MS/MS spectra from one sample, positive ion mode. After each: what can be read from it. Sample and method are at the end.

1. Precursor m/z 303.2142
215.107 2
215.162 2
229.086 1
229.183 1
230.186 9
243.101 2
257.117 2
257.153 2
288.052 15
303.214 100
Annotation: No annotation. RT 4.1 min.

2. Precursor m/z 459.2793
87.045 7 C4H7O2+
89.060 100 C4H9O2+ from *CCOCCO
133.086 56 C6H13O3+ from *CCOCCOCCO
177.112 13 C8H17O4+ from *CCOCCOCCOCCO
Annotation: decaethylene glycol, OCCOCCOCCOCCOCCOCCOCCOCCOCCOCCO; C20H42O11, [M+H]+. No standard was run. (p = 0.91). RT 3.3 min.
Possible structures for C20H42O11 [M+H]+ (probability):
  decaethylene glycol, OCCOCCOCCOCCOCCOCCOCCOCCOCCOCCO 0.91
  other 0.09

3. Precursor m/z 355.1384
203.106 54 C13H15O2+
217.086 61 C13H13O3+
231.101 100 C14H15O3+
249.112 65 C14H17O4+
259.096 65 C15H15O4+ (C2H8O4 lost)
277.106 96
291.122 83
309.131 65
319.116 64
337.128 74 C17H21O7+ (H2O lost)
Annotation: C17H23O8+; most likely C17H22O8 as [M+H]+. No structure assigned. (p = 0.95). RT 3.9 min.

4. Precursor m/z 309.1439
84.045 14 C4H6NO+
120.081 100 C8H10N+
121.065 6 C8H9O+
130.050 5 C5H8NO3+
163.075 7 C10H11O2+
180.102 80 C10H14NO2+
186.091 7 C12H12NO+
250.107 5 C13H16NO4+ (C2H5NO lost)
292.117 10
309.145 21 C15H21N2O5+ precursor
Annotation: C15H21N2O5+; most likely C15H20N2O5 as [M+H]+. No structure assigned. (p = 0.98). RT 3.5 min.
Possible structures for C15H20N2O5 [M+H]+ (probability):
  COC(=O)C(Cc1ccccc1)NC(=O)CCC(N)C(=O)O (in silico) 0.23
  other 0.77

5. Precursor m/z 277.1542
70.066 12 C4H8N+
120.081 37 C8H10N+
130.086 100 C6H12NO2+
245.092 3
277.154 27 C15H21N2O3+ precursor
Annotation: C15H21N2O3+; most likely C15H20N2O3 as [M+H]+. No structure assigned. (p = 0.92). RT 3.5 min.

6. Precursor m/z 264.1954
58.066 6 C3H8N+
69.070 2 C5H9+
91.055 45 C7H7+
129.091 2 C7H13O2+
172.133 26 C9H18NO2+ (C7H8 lost)
204.102 1
232.096 1
232.133 2
246.112 2
264.195 100 C16H26NO2+ precursor
Annotation: C16H26NO2+; most likely C16H26NO2 as [M]+. No structure assigned. (p = 0.91). RT 3.7 min.
Possible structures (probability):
  COC(=O)CCCCC[N+](C)(C)Cc1ccccc1 as [M]+ (in silico) 0.21
  methyl 6-[benzyl(ethyl)amino]hexanoate, CCN(CCCCCC(=O)OC)Cc1ccccc1 as [M+H]+ 0.09
  other 0.70

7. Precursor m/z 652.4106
87.045 14 C4H7O2+
89.060 100 C4H9O2+
131.070 5 C6H11O3+
133.086 68 C6H13O3+
177.112 22 C8H17O4+
221.138 4 C10H21O5+
635.385 7 C28H59O15+ (NH3 lost)
Annotation: Formula C28H58O15, ion [M+NH4]+. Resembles HO-PEG14-OH (OCCOCCOCCOCCOCCOCCOCCOCCOCCOCCOCCOCCOCCOCCO) but not peak for peak; possibly an isomer. RT 3.9 min.

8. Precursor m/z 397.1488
201.091 61 C13H13O2+
273.112 75 C16H17O4+
291.122 62
301.106 93
319.115 75
333.131 82
351.141 71
361.127 94
365.138 74
379.139 100 C19H23O8+ (H2O lost)
Annotation: C19H25O9+; most likely C19H24O9 as [M+H]+. No structure assigned. (p = 0.94). RT 3.9 min.

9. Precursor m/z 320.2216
110.097 2 C7H12N+
242.190 2 C17H24N+ (C2H6O3 lost)
260.201 13 C17H26NO+ (C2H4O2 lost)
278.211 5 C17H28NO2+ (C2H2O lost)
288.122 4
288.159 1
288.195 4
302.136 2
302.211 3
320.222 100 C19H30NO3+ precursor
Annotation: Composition C19H30NO3+; not identified further. (p = 0.99). RT 3.6 min.

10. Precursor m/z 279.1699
72.081 100 C4H10N+
120.081 5 C8H10N+
261.123 4
279.170 22 C15H23N2O3+ precursor
Annotation: C15H23N2O3+; most likely C15H22N2O3 as [M+H]+. No structure assigned. (p = 0.93). RT 3.3 min.

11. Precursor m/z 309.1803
86.097 13 C5H12N+
136.076 100 C8H10NO+
146.117 24 C7H16NO2+
204.089 15 C11H12N2O2+•
236.115 26 C12H16N2O3+•
249.124 13 C13H17N2O3+ (C3H8O lost)
277.118 19
291.122 11
291.134 10
309.180 35 C16H25N2O4+ precursor
Annotation: C16H25N2O4+; most likely C16H24N2O4 as [M+H]+. No structure assigned. (p = 0.93). RT 3.7 min.

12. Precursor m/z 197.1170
93.070 7 C7H9+
107.086 21 C8H11+ (C3H6O3 lost)
119.086 5 C9H11+ (C2H6O3 lost)
133.101 19 C10H13+ (CH2O2 + H2O lost)
135.117 41 C10H15+ (CH2O3 lost)
137.060 5 C8H9O2+ (C3H8O lost)
137.096 7 C9H13O+ (C2H4O2 lost)
161.096 20 C11H13O+ (2 H2O lost)
179.106 82 C11H15O2+ (H2O lost)
197.117 100 C11H17O3+ precursor
Annotation: Neutral formula C11H16O3 ([M+H]+); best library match Loliolide, SMILES CC1(C)CC(O)CC2(C)OC(=O)C=C12. RT 4.2 min.

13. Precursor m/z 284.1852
103.076 5 C5H11O2+
111.081 7 C7H11O+
138.091 5 C8H12NO+
210.149 5 C12H20NO2+ (C3H6O2 lost)
224.091 7
248.164 10 C15H22NO2+ (2 H2O lost)
252.086 5
266.138 5
266.175 100 C15H24NO3+ (H2O lost)
284.185 72 C15H26NO4+ precursor
Annotation: Composition C15H26NO4+; not identified further. (p = 1.00). RT 3.5 min.

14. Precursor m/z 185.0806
79.055 15 C6H7+
83.050 12 C5H7O+
107.049 14 C7H7O+ (C2H6O3 lost)
107.086 14 C8H11+ (CH2O4 lost)
111.044 100 C6H7O2+ (C3H6O2 lost)
125.060 17 C7H9O2+ (C2H4O2 lost)
135.044 18 C8H7O2+ (CH6O2 lost)
153.054 24 C8H9O3+ (CH4O lost)
171.065 17 C8H11O4+ (CH2 lost)
185.081 14 C9H13O4+ precursor
Annotation: Composition C9H13O4+; not identified further. (p = 1.00). RT 4.0 min.

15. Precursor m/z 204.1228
109.065 10 C7H9O+ (C2H9NO3 lost)
137.060 100 C8H9O2+ (CH9NO2 lost)
155.070 7 C8H11O3+ (CH7NO lost)
169.086 14 C9H13O3+ (H2O + NH3 lost)
173.081 15 C8H13O4+ (CH5N lost)
187.096 34 C9H15O4+ (NH3 lost)
Annotation: C9H18NO4+; most likely C9H14O4 as [M+NH4]+. No structure assigned. (p = 0.97). RT 4.0 min.
Possible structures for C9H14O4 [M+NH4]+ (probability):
  COC(=O)C12CCC(C)(O1)C(O)C2 0.09
  methyl 4-(5-oxooxolan-2-yl)butanoate, COC(=O)CCCC1CCC(=O)O1 0.06
  other 0.85

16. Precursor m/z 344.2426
72.081 6 C4H10N+
85.065 4 C5H9O+
86.097 10 C5H12N+
101.024 7 C4H5O3+
145.049 8 C6H9O4+
185.165 6
187.096 5 C9H15O4+
204.123 14 C9H18NO4+
244.154 65 C12H22NO4+
344.243 100 C18H34NO5+ precursor
Annotation: C18H34NO5+; most likely C18H33NO5 as [M+H]+. No structure assigned. (p = 0.93). RT 3.6 min.
Possible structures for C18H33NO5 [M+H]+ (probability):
  CC(C)OC(=O)CCC(=O)OCCN1C(C)(C)CC(O)CC1(C)C (in silico) 0.08
  COC(C)C(=O)CCC(=O)OCCN1C(C)(C)CC(O)CC1(C)C 0.06
  CCCOC(=O)CCC(=O)OCCN1C(C)(C)CC(O)CC1(C)C (in silico) 0.04
  other 0.82

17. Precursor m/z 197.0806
79.055 20 C6H7+
107.049 13 C7H7O+ (C3H6O3 lost)
109.065 18 C7H9O+ (C3H4O3 lost)
123.081 34 C8H11O+ (C2H2O3 lost)
137.060 100 C8H9O2+ (C2H4O2 lost)
151.075 83 C9H11O2+ (CH2O2 lost)
169.086 53 C9H13O3+ (CO lost)
179.070 19 C10H11O3+ (H2O lost)
179.106 13
197.081 18 C10H13O4+ precursor
Annotation: Composition C10H13O4+; not identified further. (p = 1.00). RT 3.7 min.

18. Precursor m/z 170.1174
55.055 29 C4H7+
79.055 28 C6H7+ (C3H9NO2 lost)
83.086 60 C6H11+ (C3H5NO2 lost)
97.102 100 C7H13+ (C2H3NO2 lost)
107.086 87 C8H11+ (CH5NO2 lost)
124.112 48 C8H14N+ (CH2O2 lost)
125.096 99 C8H13O+ (CH3NO lost)
135.080 46 C9H11O+ (H2O + NH3 lost)
142.123 40 C8H16NO+ (CO lost)
170.117 89 C9H16NO2+ precursor
Annotation: Composition C9H16NO2+; not identified further. (p = 1.00). RT 3.4 min.

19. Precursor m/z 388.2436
72.081 30 C4H10N+
84.045 11 C4H6NO+
86.097 48 C5H12N+
116.071 18 C5H10NO2+
144.065 26 C6H10NO3+
158.081 7 C7H12NO3+
176.092 100 C7H14NO4+
185.165 38 C10H21N2O+
213.160 13 C11H21N2O2+
388.248 17 C18H34N3O6+ precursor
Annotation: C18H34N3O6+; most likely C18H33N3O6 as [M+H]+. No structure assigned. (p = 0.98). RT 3.6 min.

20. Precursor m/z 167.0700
93.070 17 C7H9+ (C2H2O3 lost)
95.050 100 C6H7O+ (C3H4O2 lost)
107.086 25
109.065 94 C7H9O+ (C2H2O2 lost)
111.081 21 C7H11O+ (C2O2 lost)
121.101 16
125.060 11 C7H9O2+ (C2H2O lost)
139.075 90 C8H11O2+ (CO lost)
149.096 24
167.070 48 C9H11O3+ precursor
Annotation: Composition C9H11O3+; not identified further. (p = 1.00). RT 3.8 min.

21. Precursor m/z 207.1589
57.034 6 C3H5O+
59.050 26 C3H7O+
73.065 100 C4H9O+
119.086 3
131.107 5 C7H15O2+ (C3H8O2 lost)
147.080 4
161.096 4
179.106 6
190.086 5
Annotation: C10H23O4+; most likely C10H22O4 as [M+H]+. No structure assigned. Class: Organooxygen compounds. (p = 0.96). RT 3.8 min.
Possible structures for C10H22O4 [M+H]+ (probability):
  COCC(C)OCC(C)OCC(C)O 0.44
  2-[2-(2-methoxypropoxy)propoxy]propan-1-ol, COC(C)COC(C)COC(C)CO 0.04
  other 0.52

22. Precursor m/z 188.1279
84.045 5
93.070 14 C7H9+ (C2H9NO3 lost)
95.050 6 C6H7O+ (C3H11NO2 lost)
107.086 11 C8H11+ (CH7NO3 lost)
111.081 8 C7H11O+ (C2H7NO2 lost)
128.071 5
128.079 9
135.080 45 C9H11O+ (2 H2O + NH3 lost)
153.091 100 C9H13O2+ (H2O + NH3 lost)
171.101 51 C9H15O3+ (NH3 lost)
Annotation: C9H18NO3+; most likely C9H14O3 as [M+NH4]+. No structure assigned. (p = 0.95). RT 3.2 min.
Possible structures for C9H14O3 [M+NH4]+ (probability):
  5-(4-oxopentyl)oxolan-2-one, CC(=O)CCCC1CCC(=O)O1 0.22
  6-(3-oxobutyl)oxan-2-one, CC(=O)CCC1CCCC(=O)O1 0.04
  other 0.74

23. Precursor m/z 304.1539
82.066 10 C5H8N+
105.034 5 C7H5O+ benzoyl
150.091 5 C9H12NO+
182.117 100 C10H16NO2+ from *C1CC2CCC(C1C(=O)OC)N2C
304.154 91 C17H22NO4+ precursor
Annotation: Level 2: Cocaine | C17H21NO4 | [M+H]+ | COC(=O)C1C(OC(=O)c2ccccc2)CC2CCC1N2C. RT 4.1 min.

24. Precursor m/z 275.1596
84.045 21 C4H6NO+
86.097 100 C5H12N+
130.050 8 C5H8NO3+
146.117 92 C7H16NO2+
198.112 5 C10H16NO3+ (C2H7NO2 lost)
212.128 8 C11H18NO3+ (CH5NO2 lost)
215.107 5
229.122 5
258.133 14 C12H20NO5+ (NH3 lost)
275.160 18 C12H23N2O5+ precursor
Annotation: C12H23N2O5+; most likely C12H22N2O5 as [M+H]+. No structure assigned. (p = 0.97). RT 3.3 min.
Possible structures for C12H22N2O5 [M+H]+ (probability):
  COC(=O)C(CC(C)C)NC(=O)CCC(N)C(=O)O (in silico) 0.23
  other 0.77

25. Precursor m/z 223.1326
97.065 18 C6H9O+
109.065 43 C7H9O+
135.117 21 C10H15+ (C3H4O3 lost)
149.060 65 C9H9O2+ (C4H10O lost)
163.075 28 C10H11O2+ (C3H8O lost)
163.112 34 C11H15O+ (C2H4O2 lost)
177.091 15 C11H13O2+ (C2H6O lost)
177.127 25 C12H17O+ (CH2O2 lost)
205.122 39 C13H17O2+ (H2O lost)
223.133 100 C13H19O3+ precursor
Annotation: Composition C13H19O3+; not identified further. (p = 1.00). RT 3.7 min.

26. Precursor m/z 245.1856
72.081 50 C4H10N+
86.097 100 C5H12N+
132.102 39 C6H14NO2+
146.117 30 C7H16NO2+ (C5H9NO lost)
157.101 6
185.096 7
185.165 8 C10H21N2O+ (C2H4O2 lost)
199.111 8
217.122 6
245.185 19 C12H25N2O3+ precursor
Annotation: C12H25N2O3+; most likely C12H24N2O3 as [M+H]+. No structure assigned. Class: Carboxylic acids and derivatives. (p = 0.95). RT 3.4 min.
Possible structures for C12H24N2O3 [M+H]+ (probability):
  COC(=O)C(CC(C)C)NC(=O)C(N)C(C)C 0.19
  other 0.81

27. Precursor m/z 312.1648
59.050 16 C3H7O+
101.060 6 C5H9O2+
103.076 4 C5H11O2+
117.055 100 C5H9O3+
161.081 5 C7H13O4+
280.117 3
295.138 3
Annotation: C12H26NO8+; most likely C12H22O8 as [M+NH4]+. No structure assigned. (p = 0.98). RT 3.7 min.
Possible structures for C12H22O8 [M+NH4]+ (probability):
  COC(=O)COCCOCCOCCOCC(=O)OC 0.09
  CC(O)C(=O)OCCOCCOCCOC(=O)C(C)O 0.08
  O=C(O)CCOCCOCCOCCOCCC(=O)O 0.06
  COCC(=O)OCCOCCOCCOC(=O)COC 0.04
  other 0.73

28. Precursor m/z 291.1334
120.081 8 C8H10N+
124.076 16 C7H10NO+
170.089 12
231.112 8 C13H15N2O2+ (C2H4O2 lost)
245.117 7
245.128 53 C14H17N2O2+ (CH2O2 lost)
246.112 10 C14H16NO3+ (CH3NO lost)
273.123 28 C15H17N2O3+ (H2O lost)
274.107 16
291.134 100 C15H19N2O4+ precursor
Annotation: Composition C15H19N2O4+; not identified further. (p = 0.99). RT 3.3 min.

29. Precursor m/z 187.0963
81.070 12 C6H9+
109.065 39 C7H9O+ (C2H6O3 lost)
111.044 3
127.075 5 C7H11O2+ (C2H4O2 lost)
137.060 100 C8H9O2+ (CH6O2 lost)
155.070 4 C8H11O3+ (CH4O lost)
Annotation: Composition C9H15O4+; not identified further. (p = 1.00). RT 4.0 min.

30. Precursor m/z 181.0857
93.070 23 C7H9+ (C3H4O3 lost)
95.050 20 C6H7O+ (C4H6O2 lost)
99.044 24 C5H7O2+ (C5H6O lost)
107.086 21 C8H11+ (C2H2O3 lost)
121.065 26 C8H9O+ (C2H4O2 lost)
135.080 56 C9H11O+ (CH2O2 lost)
139.075 17 C8H11O2+ (C2H2O lost)
153.091 23 C9H13O2+ (CO lost)
163.075 43 C10H11O2+ (H2O lost)
181.086 100 C10H13O3+ precursor
Annotation: Composition C10H13O3+; not identified further. (p = 1.00). RT 3.2 min.

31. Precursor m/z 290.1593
101.060 18 C5H9O2+
127.075 29 C7H11O2+
139.112 15 C9H15O+
167.106 15 C10H15O2+
168.102 33 C9H14NO2+
169.086 100 C9H13O3+
185.117 13 C10H17O3+
227.127 35 C12H19O4+ (CH5NO2 lost)
273.133 16 C13H21O6+ (NH3 lost)
290.158 27 C13H24NO6+ precursor
Annotation: Composition C13H24NO6+; not identified further. (p = 0.99). RT 3.3 min.

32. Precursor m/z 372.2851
59.050 17 C3H7O+
89.060 32
114.092 7 C6H12NO+
117.055 100 C5H9O3+
133.086 23
161.081 11 C7H13O4+
177.112 7
242.175 6 C13H24NO3+
355.196 17
372.285 19 C19H38N3O4+ precursor
Annotation: C19H38N3O4+; most likely C19H37N3O4 as [M+H]+. No structure assigned. (p = 0.96). RT 3.3 min.
Possible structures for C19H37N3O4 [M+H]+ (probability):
  COC(=O)CCCCCNC(=O)CCCCCNC(=O)CCCCCN (in silico) 0.10
  other 0.90

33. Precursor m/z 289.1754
69.071 5 C5H9+
84.045 25 C4H6NO+
86.097 100 C5H12N+
144.065 14 C6H10NO3+
146.117 91 C7H16NO2+
184.133 4 C10H18NO2+
212.128 10 C11H18NO3+ (C2H7NO2 lost)
243.101 3
272.149 12 C13H22NO5+ (NH3 lost)
289.176 16 C13H25N2O5+ precursor
Annotation: C13H25N2O5+; most likely C13H24N2O5 as [M+H]+. No structure assigned. Class: Carboxylic acids and derivatives. (p = 0.99). RT 3.4 min.
Possible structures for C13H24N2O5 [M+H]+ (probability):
  COC(=O)C(N)CCC(=O)NC(CC(C)C)C(=O)OC (in silico) 0.13
  other 0.87

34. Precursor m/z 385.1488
151.075 85 C9H11O2+
201.091 59 C13H13O2+
229.086 60
247.097 70 C14H15O4+
261.112 70 C15H17O4+
289.107 100 C16H17O5+ (C2H8O4 lost)
307.117 76
321.133 60
335.111 71
349.127 66
Annotation: C18H25O9+; most likely C18H24O9 as [M+H]+. No structure assigned. (p = 0.94). RT 4.1 min.

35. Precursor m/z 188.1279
55.055 6 C4H7+
69.071 7 C5H9+
83.086 44 C6H11+
111.081 47 C7H11O+ (C2H7NO2 lost)
128.107 26 C7H14NO+ (C2H4O2 lost)
138.091 12 C8H12NO+ (CH6O2 lost)
139.075 70 C8H11O2+ (CH7NO lost)
156.102 100 C8H14NO2+ (CH4O lost)
157.086 17 C8H13O3+ (CH5N lost)
174.112 33 C8H16NO3+ (CH2 lost)
Annotation: C9H18NO3+; most likely C9H17NO3 as [M+H]+. No structure assigned. Class: Fatty Acyls. (p = 0.93). RT 3.9 min.
Possible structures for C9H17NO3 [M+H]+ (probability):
  methyl 8-amino-8-oxooctanoate, COC(=O)CCCCCCC(N)=O 0.35
  9-amino-9-oxononanoic acid, NC(=O)CCCCCCCC(=O)O 0.04
  other 0.61

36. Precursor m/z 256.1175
136.076 3
164.070 7 C9H10NO2+ (C3H8O3 lost)
192.065 27 C10H10NO3+ (C2H8O2 lost)
196.097 19 C10H14NO3+ (C2H4O2 lost)
224.091 100 C11H14NO4+ (CH4O lost)
256.118 11 C12H18NO5+ precursor
Annotation: C12H18NO5+; most likely C12H17NO5 as [M+H]+. No structure assigned. (p = 0.94). RT 4.0 min.
Possible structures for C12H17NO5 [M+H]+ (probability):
  COC(=O)CCC1(C)C=C(CC(=O)OC)NC1=O 0.08
  COC(=O)C=C1CNC(=O)C1(C)CCC(=O)OC 0.06
  COC(=O)CCC1C(=O)NC2(C)OC(=O)CC12C 0.04
  other 0.82

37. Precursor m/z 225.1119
95.050 46 C6H7O+
107.049 84 C7H7O+
119.086 14 C9H11+
151.075 92 C9H11O2+ (C3H6O2 lost)
161.096 19 C11H13O+ (CH2O2 + H2O lost)
165.091 21 C10H13O2+ (C2H4O2 lost)
167.070 100 C9H11O3+ (C3H6O lost)
179.106 36 C11H15O2+ (CH2O2 lost)
207.101 24 C12H15O3+ (H2O lost)
225.112 26 C12H17O4+ precursor
Annotation: Composition C12H17O4+; not identified further. (p = 1.00). RT 3.9 min.

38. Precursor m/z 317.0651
79.022 7
93.070 3
107.086 3
229.122 3
243.101 2
257.117 3
271.132 3
299.125 2
302.042 66 C15H10O7+•
317.065 100 C16H13O7+ precursor
Annotation: Composition C16H13O7+; not identified further. (p = 0.99). RT 3.9 min.

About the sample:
Source given for the study: environmental samples
Acquired on: QExactive+
Study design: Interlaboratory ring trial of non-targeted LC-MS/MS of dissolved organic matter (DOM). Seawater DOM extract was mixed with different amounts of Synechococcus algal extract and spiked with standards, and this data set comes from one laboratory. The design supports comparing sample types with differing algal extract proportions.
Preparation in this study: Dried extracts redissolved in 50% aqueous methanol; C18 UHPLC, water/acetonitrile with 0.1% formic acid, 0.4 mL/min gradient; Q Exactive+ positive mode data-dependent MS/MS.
This injection: material: seawater DOM extract (SPE PPL) mixed with algal extract; treatment: DOM plus low algal extract (5 ug)
Study: DOM LCMS Interlab Ring Trial - Lab 9
Keywords: Interlab DOM LCMS ring trial
